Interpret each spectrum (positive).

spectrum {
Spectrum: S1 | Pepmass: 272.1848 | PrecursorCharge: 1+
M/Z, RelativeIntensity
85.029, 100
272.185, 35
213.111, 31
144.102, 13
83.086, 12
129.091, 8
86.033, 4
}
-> Fragments are those of a acylcarnitine. Mass fits CAR 7:1, C14H25NO4, as [M+H]+. RT = 3.4 min.
Peaks:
  83.086 = C6H11+
  85.029 = C4H5O2+
  129.091 = C7H13O2+
  144.102 = C7H14NO2+

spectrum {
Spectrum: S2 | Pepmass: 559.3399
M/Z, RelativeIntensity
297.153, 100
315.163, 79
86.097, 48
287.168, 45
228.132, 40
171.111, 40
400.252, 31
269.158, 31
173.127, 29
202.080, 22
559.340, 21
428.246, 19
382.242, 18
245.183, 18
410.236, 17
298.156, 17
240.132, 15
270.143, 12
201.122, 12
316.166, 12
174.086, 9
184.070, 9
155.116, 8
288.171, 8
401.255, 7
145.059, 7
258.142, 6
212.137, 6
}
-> Unassigned. RT = 3.9 min

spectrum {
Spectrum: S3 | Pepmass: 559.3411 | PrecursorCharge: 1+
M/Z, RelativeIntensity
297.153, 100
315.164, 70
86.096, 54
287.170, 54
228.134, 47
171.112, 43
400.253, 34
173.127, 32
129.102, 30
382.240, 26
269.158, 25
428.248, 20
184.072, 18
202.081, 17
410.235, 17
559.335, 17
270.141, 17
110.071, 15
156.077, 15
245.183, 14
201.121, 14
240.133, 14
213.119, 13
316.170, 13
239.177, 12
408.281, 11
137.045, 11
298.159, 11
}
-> Ion C25H47N6O8+, likely [M+H]+ of C25H46N6O8; structure open. RT = 3.9 min.
Peaks:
  86.096 = C5H12N+
  110.071 = C5H8N3+
  156.077 = C6H10N3O2+
  184.072 = C7H10N3O3+
  239.177 = C13H23N2O2+
  269.158 = C7H21N6O5+
  270.141 = C7H20N5O6+
  287.170 = C7H23N6O6+
  297.153 = C8H21N6O6+
  315.164 = C8H23N6O7+
  408.281 = C17H38N5O6+

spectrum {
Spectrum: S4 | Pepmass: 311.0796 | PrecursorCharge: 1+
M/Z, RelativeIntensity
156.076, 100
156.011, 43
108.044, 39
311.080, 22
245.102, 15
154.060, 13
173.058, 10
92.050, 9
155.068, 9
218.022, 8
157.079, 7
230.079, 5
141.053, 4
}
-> Ion formula C12H15N4O4S+; adduct and structure open. Likely class: Benzene and substituted derivatives. RT = 4.3 min.
Peaks:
  92.050 = C6H6N+
  108.044 = C6H6NO+
  156.076 = C6H10N3O2+
  311.080 = C12H15N4O4S+ precursor

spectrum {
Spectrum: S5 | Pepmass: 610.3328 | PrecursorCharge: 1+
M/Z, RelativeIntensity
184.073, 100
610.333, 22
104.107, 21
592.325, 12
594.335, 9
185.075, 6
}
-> Formula C32H41F2N7O3 ([M+H]+), rings plus double bonds: 15. No structure assigned. RT = 4.5 min.
Peaks:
  104.107 = C5H14NO+
  184.073 = C7H10N3O3+
  592.325 = C32H40F2N7O2+
  610.333 = C32H42F2N7O3+ precursor

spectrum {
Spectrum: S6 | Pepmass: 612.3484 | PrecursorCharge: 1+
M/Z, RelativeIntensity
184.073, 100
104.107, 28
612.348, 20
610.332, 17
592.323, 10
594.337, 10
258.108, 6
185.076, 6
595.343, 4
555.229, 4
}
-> Level 4: C32H43F2N7O3 | [M+H]+. RT = 4.5 min.
Peaks:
  104.107 = C5H14NO+
  184.073 = C7H10N3O3+
  258.108 = C16H14F2N+
  594.337 = C32H42F2N7O2+
  612.348 = C32H44F2N7O3+ precursor

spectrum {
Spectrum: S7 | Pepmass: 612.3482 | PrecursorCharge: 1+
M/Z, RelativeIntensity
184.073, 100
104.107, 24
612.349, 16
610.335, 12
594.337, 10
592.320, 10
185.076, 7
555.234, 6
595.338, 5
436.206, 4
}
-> Ion C32H44F2N7O3+; neutral C32H43F2N7O3, RDBE 14; structure open. RT = 4.5 min.
Peaks:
  104.107 = C5H14NO+
  184.073 = C7H10N3O3+
  594.337 = C32H42F2N7O2+
  612.349 = C32H44F2N7O3+ precursor

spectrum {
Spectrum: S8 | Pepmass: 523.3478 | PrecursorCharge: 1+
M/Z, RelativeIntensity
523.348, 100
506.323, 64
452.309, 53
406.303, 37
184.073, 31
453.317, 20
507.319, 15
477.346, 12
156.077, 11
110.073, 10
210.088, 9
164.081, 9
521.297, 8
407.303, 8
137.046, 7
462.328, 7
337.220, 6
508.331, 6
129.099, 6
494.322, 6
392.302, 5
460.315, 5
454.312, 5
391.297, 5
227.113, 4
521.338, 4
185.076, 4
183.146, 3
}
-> Best formula C25H48N4O6 as [M+Na]+; not identified further. RT = 4.8 min.
Peaks:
  137.046 = C5H5N4O+
  156.077 = C6H10N3O2+
  227.113 = C7H16N4NaO3+
  337.220 = C15H30N4NaO3+
  391.297 = C23H39N2O3+
  392.302 = C20H42NO6+
  406.303 = C21H41N3NaO3+
  452.309 = C22H43N3NaO5+
  460.315 = C24H43N3NaO4+
  494.322 = C24H45N3NaO6+
  506.323 = C25H45N3NaO6+
  507.319 = C24H44N4NaO6+
  523.348 = C25H48N4NaO6+ precursor

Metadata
Source given for the study: food metagenome
Acquired on: maXis
Method: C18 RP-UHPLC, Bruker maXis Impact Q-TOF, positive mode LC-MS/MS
Extract: ethanol
Material: food and beverage
Study: Global Foodomics dataset 3500
MassIVE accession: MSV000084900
